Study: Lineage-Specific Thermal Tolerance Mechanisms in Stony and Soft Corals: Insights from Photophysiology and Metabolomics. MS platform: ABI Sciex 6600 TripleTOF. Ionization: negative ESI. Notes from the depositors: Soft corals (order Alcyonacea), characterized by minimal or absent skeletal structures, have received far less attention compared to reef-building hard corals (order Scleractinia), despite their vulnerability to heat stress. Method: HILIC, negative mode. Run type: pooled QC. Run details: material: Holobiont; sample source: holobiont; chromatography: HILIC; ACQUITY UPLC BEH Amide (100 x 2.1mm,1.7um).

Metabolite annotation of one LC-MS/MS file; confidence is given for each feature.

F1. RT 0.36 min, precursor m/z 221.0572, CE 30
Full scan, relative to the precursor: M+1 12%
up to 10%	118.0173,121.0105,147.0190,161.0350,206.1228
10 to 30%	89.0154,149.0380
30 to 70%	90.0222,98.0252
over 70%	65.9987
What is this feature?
Composition C10H9N2O4-; not identified further. Likely class: Carboxylic acids and derivatives. Confidence 0.99.
Assigned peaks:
- 65.9987 C3NO-
- 98.0252 C4H4NO2-

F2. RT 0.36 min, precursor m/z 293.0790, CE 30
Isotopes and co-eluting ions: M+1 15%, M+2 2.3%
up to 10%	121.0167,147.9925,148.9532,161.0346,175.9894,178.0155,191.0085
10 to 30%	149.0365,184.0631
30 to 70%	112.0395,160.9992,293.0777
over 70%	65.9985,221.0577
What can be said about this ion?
Likely formula C13H14N2O6 ([M-H]-, ion C13H13N2O6-). Confidence 0.96.
Assigned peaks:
- 65.9985 C3NO-
- 112.0395 C5H6NO2-
- 149.0365 C7H5N2O2-
- 161.0346 C8H5N2O2-
- 221.0577 C10H9N2O4-
- 293.0777 C13H13N2O6- precursor
Structure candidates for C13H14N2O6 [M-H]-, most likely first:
- CCOC(=O)C(C#N)(C=C(C#N)C(=O)OC)C(=O)OCC (in silico), p=0.15
- not listed, p=0.85

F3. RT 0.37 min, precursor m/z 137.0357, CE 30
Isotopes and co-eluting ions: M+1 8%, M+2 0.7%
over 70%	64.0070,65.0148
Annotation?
Likely formula C6H6N2O2 ([M-H]-, ion C6H5N2O2-). Confidence 1.00.
Assigned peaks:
- 65.0148 C3HN2-
Structure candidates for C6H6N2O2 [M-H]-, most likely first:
- ethyl 2,2-dicyanoacetate, CCOC(=O)C(C#N)C#N, p=0.31
- 5-ethoxy-1,3-oxazole-4-carbonitrile, CCOc1ocnc1C#N, p=0.03
- not listed, p=0.66

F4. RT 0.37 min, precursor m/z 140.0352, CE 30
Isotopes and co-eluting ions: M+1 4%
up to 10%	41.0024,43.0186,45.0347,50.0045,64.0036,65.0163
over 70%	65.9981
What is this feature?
Composition C6H6NO3-; not identified further. Confidence 0.99.
Assigned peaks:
- 43.0186 C2H3O-
- 65.9981 C3NO-

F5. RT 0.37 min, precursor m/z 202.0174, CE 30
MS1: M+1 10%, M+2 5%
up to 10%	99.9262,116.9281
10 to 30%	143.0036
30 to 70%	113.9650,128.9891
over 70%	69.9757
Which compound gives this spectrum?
Composition C7H8NO4S-; not identified further. Confidence 0.97.
Assigned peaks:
- 69.9757 C2NS-
- 113.9650 C3NO2S-

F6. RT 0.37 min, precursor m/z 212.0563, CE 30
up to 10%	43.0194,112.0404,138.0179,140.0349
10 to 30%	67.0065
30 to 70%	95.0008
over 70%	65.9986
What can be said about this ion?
Likely formula C9H11NO5 ([M-H]-, ion C9H10NO5-). Confidence 0.99.
Assigned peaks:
- 65.9986 C3NO-
- 138.0179 C6H4NO3-
Structure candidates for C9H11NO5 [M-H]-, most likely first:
- diethyl 2-cyano-3-oxobutanedioate, CCOC(=O)C(=O)C(C#N)C(=O)OCC, p=0.41
- diethyl 1,2-oxazole-4,5-dicarboxylate, CCOC(=O)c1cnoc1C(=O)OCC, p=0.06
- not listed, p=0.53

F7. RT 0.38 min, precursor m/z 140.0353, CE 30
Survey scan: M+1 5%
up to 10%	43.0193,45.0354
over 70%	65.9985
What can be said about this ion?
Composition C6H6NO3-; not identified further. Confidence 0.99.
Assigned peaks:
- 43.0193 C2H3O-
- 65.9985 C3NO-

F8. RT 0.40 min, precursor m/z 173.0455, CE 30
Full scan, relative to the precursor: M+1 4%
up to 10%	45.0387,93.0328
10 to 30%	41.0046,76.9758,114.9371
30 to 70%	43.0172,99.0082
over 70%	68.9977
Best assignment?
Composition C7H9O5-; not identified further. Confidence 1.00.
Assigned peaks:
- 41.0046 C2HO-
- 68.9977 C3HO2-
- 99.0082 C4H3O3-

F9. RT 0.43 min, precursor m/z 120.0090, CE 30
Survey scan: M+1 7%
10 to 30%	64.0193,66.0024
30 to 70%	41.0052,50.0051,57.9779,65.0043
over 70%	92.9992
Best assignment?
Composition C6H2NO2-; not identified further. This ion alone may not settle the call. Confidence 0.93.
Assigned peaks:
- 64.0193 C4H2N-
- 65.0043 C4HO-

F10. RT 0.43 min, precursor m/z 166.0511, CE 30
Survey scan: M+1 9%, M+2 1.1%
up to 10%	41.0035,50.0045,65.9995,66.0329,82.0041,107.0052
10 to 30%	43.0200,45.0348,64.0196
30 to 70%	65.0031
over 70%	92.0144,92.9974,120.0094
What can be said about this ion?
Composition C8H8NO3-; not identified further. Confidence 0.99.
Assigned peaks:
- 41.0035 C2HO-
- 43.0200 C2H3O-
- 45.0348 C2H5O-
- 50.0045 C3N-
- 64.0196 C4H2N-
- 65.0031 C4HO-
- 65.9995 C3NO-

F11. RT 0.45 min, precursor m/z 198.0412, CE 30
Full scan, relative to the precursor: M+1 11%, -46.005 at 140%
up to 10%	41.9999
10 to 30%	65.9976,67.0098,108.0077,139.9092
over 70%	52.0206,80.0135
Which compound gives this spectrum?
Composition C8H8NO5-; not identified further. Confidence 0.97.
Assigned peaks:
- 41.9999 CNO-
- 52.0206 C3H2N-
- 65.9976 C3NO-
- 80.0135 C4H2NO-

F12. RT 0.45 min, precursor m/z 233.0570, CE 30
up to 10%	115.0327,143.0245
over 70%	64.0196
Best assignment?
Composition C11H9N2O4-; not identified further. This ion alone may not settle the call. Confidence 0.90.
Assigned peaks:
- 64.0196 C4H2N-

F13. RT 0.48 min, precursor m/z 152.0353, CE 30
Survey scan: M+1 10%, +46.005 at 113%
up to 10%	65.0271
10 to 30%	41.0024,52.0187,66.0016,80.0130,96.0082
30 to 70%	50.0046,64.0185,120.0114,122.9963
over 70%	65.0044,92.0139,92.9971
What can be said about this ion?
Composition C7H6NO3-; not identified further. Confidence 1.00.
Assigned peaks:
- 41.0024 C2HO-
- 50.0046 C3N-
- 52.0187 C3H2N-
- 64.0185 C4H2N-
- 65.0044 C4HO-
- 80.0130 C4H2NO-
- 96.0082 C4H2NO2-

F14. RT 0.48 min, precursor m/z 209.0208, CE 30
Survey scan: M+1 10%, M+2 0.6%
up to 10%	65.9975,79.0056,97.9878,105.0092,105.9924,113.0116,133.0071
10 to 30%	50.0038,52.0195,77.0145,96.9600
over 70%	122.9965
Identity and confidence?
Level 4: C8H6N2O5 | [M-H]-.
Assigned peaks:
- 50.0038 C3N-
- 52.0195 C3H2N-
- 77.0145 C4HN2-
- 97.9878 C3NO3-

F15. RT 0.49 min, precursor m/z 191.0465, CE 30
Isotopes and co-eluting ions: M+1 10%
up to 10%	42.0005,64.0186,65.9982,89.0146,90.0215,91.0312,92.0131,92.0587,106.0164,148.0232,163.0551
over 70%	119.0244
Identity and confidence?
Composition C9H7N2O3-; not identified further. Likely class: Pyridines and derivatives. Confidence 1.00.
Assigned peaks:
- 64.0186 C4H2N-
- 91.0312 C5H3N2-

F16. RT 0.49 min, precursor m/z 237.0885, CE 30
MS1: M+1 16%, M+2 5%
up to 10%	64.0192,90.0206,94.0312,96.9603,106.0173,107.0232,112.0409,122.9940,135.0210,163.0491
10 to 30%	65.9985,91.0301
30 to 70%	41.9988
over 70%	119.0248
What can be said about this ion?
Likely formula C11H14N2O4 ([M-H]-, ion C11H13N2O4-). Confidence 0.98.
Assigned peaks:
- 41.9988 CNO-
- 65.9985 C3NO-
- 91.0301 C5H3N2-

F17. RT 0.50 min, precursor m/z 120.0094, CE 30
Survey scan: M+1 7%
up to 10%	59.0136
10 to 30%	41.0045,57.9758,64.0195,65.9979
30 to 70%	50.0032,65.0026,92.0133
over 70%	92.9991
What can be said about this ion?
Likely formula C6H3NO2 ([M-H]-, ion C6H2NO2-). Confidence 0.98.
Assigned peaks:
- 50.0032 C3N-
- 64.0195 C4H2N-
- 65.0026 C4HO-
- 65.9979 C3NO-
Structure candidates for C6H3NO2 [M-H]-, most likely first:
- 4-oxopyran-2-carbonitrile, N#Cc1cc(=O)cco1, p=0.10
- furan-2-carbonyl cyanide, N#CC(=O)c1ccco1, p=0.05
- N#Cc1cccc(=O)o1 (in silico), p=0.04
- N#CC1=CC(=O)CC1=O (in silico), p=0.04
- not listed, p=0.77

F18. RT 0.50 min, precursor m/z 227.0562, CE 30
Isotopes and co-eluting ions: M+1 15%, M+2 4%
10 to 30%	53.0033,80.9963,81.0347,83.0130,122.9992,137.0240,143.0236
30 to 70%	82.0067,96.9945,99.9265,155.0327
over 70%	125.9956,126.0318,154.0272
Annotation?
Composition C10H11O6-; not identified further. Confidence 0.99.
Assigned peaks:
- 53.0033 C3HO-
- 81.0347 C5H5O-
- 96.9945 C4HO3-
- 137.0240 C7H5O3-

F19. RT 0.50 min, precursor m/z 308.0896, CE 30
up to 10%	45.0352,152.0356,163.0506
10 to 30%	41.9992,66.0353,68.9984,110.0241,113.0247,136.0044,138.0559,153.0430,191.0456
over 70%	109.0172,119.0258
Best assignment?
Likely formula C13H15N3O6 ([M-H]-, ion C13H14N3O6-). Confidence 0.91.
Assigned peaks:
- 41.9992 CNO-
- 45.0352 C2H5O-
- 66.0353 C4H4N-
- 68.9984 C3HO2-
- 110.0241 C5H4NO2-
- 113.0247 C5H5O3-
- 138.0559 C7H8NO2-
- 152.0356 C7H6NO3-
- 163.0506 C8H7N2O2-
- 191.0456 C9H7N2O3-

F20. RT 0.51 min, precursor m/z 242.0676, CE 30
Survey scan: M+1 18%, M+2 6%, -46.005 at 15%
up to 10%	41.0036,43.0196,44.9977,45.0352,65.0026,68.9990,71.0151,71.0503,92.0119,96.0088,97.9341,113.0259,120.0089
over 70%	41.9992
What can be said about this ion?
Composition C10H12NO6-; not identified further. Confidence 0.99.
Assigned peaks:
- 41.0036 C2HO-
- 41.9992 CNO-
- 43.0196 C2H3O-
- 44.9977 CHO2-
- 45.0352 C2H5O-
- 65.0026 C4HO-
- 71.0151 C3H3O2-
- 71.0503 C4H7O-
- 96.0088 C4H2NO2-

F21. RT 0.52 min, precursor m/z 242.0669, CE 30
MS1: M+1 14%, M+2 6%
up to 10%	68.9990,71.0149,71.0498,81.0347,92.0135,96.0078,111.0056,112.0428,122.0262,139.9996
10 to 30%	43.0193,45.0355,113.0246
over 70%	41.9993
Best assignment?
Composition C10H12NO6-; not identified further. Confidence 0.99.
Assigned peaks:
- 41.9993 CNO-
- 43.0193 C2H3O-
- 45.0355 C2H5O-
- 68.9990 C3HO2-
- 71.0149 C3H3O2-
- 81.0347 C5H5O-
- 96.0078 C4H2NO2-
- 113.0246 C5H5O3-

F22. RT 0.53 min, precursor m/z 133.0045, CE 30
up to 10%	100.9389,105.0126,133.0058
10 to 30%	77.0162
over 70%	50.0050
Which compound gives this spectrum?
Likely formula C6H2N2O2 ([M-H]-, ion C6HN2O2-). Confidence 0.96.
Assigned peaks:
- 50.0050 C3N-

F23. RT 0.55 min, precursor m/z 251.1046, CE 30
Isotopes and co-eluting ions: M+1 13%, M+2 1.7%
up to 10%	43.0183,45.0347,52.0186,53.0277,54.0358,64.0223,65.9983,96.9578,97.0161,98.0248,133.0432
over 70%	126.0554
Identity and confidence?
Best ion formula, uncertain: C12H15N2O4-. Confidence 0.51.
Assigned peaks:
- 52.0186 C3H2N-
- 54.0358 C3H4N-
- 65.9983 C3NO-
- 98.0248 C4H4NO2-
- 126.0554 C6H8NO2-

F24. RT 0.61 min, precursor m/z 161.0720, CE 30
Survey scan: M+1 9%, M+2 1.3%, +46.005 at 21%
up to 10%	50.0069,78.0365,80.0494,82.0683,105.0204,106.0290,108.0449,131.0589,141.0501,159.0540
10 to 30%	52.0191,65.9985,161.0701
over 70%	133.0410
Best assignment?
Composition C9H9N2O-; not identified further. Confidence 0.99.
Assigned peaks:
- 52.0191 C3H2N-
- 65.9985 C3NO-
- 106.0290 C6H4NO-
- 133.0410 C7H5N2O-
- 161.0701 C9H9N2O- precursor

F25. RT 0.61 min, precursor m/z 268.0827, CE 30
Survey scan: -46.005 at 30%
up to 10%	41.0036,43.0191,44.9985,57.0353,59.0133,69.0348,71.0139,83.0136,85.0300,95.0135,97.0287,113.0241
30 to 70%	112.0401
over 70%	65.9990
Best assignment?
Best ion formula, uncertain: C12H14NO6-. This ion alone may not settle the call. Confidence 0.68.
Assigned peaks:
- 65.9990 C3NO-
- 71.0139 C3H3O2-
- 83.0136 C4H3O2-
- 97.0287 C5H5O2-
- 112.0401 C5H6NO2-
- 113.0241 C5H5O3-

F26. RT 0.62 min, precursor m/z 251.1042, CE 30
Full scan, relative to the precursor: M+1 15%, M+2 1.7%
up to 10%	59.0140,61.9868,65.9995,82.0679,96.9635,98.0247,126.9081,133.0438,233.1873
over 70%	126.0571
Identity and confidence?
Best ion formula, uncertain: C12H15N2O4-. Confidence 0.51.
Assigned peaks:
- 59.0140 C2H3O2-
- 65.9995 C3NO-
- 126.0571 C6H8NO2-

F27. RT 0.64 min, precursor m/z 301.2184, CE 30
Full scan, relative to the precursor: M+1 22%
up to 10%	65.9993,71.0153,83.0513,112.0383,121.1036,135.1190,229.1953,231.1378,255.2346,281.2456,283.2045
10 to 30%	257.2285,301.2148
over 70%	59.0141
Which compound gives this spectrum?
Composition C20H29O2-; not identified further. Likely class: Fatty Acyls. Possibly formed in the source. Confidence 1.00.
Assigned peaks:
- 59.0141 C2H3O2-
- 83.0513 C5H7O-
- 135.1190 C10H15-
- 229.1953 C17H25-
- 257.2285 C19H29-
- 283.2045 C20H27O-
- 301.2148 C20H29O2- precursor

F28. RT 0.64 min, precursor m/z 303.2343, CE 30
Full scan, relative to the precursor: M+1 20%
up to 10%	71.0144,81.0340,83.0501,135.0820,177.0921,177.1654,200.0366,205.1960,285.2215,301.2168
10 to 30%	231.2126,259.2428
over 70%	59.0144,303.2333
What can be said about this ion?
Tentative: FA 20:4 (C20H32O2, [M-H]-). The chain is known only by its carbons and double bonds. (fatty acid).
Assigned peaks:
- 59.0144 C2H3O2-
- 71.0144 C3H3O2-
- 83.0501 C5H7O-
- 177.0921 C11H13O2-
- 177.1654 C13H21-
- 205.1960 C15H25-
- 231.2126 C17H27-
- 259.2428 C19H31-
- 285.2215 C20H29O-
- 303.2333 C20H31O2- precursor

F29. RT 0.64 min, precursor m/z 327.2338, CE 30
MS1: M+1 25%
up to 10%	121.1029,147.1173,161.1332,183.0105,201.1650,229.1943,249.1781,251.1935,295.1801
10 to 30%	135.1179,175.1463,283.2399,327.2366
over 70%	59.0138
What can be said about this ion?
Lipid FA 22:6 (C22H32O2, [M-H]-); chains and positions are not fixed. Confidence 0.94.
Assigned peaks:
- 59.0138 C2H3O2-
- 121.1029 C9H13-
- 135.1179 C10H15-
- 147.1173 C11H15-
- 161.1332 C12H17-
- 201.1650 C15H21-
- 283.2399 C21H31-

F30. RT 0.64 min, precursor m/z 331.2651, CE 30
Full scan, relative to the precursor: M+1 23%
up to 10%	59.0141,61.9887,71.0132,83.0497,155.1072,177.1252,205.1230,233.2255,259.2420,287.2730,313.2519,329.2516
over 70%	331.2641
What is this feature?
Composition C22H35O2-; not identified further. Likely class: Fatty Acyls. Confidence 1.00.
Assigned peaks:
- 59.0141 C2H3O2-
- 71.0132 C3H3O2-
- 83.0497 C5H7O-
- 155.1072 C9H15O2-
- 205.1230 C13H17O2-
- 233.2255 C17H29-
- 259.2420 C19H31-
- 287.2730 C21H35-
- 313.2519 C22H33O-
- 331.2641 C22H35O2- precursor
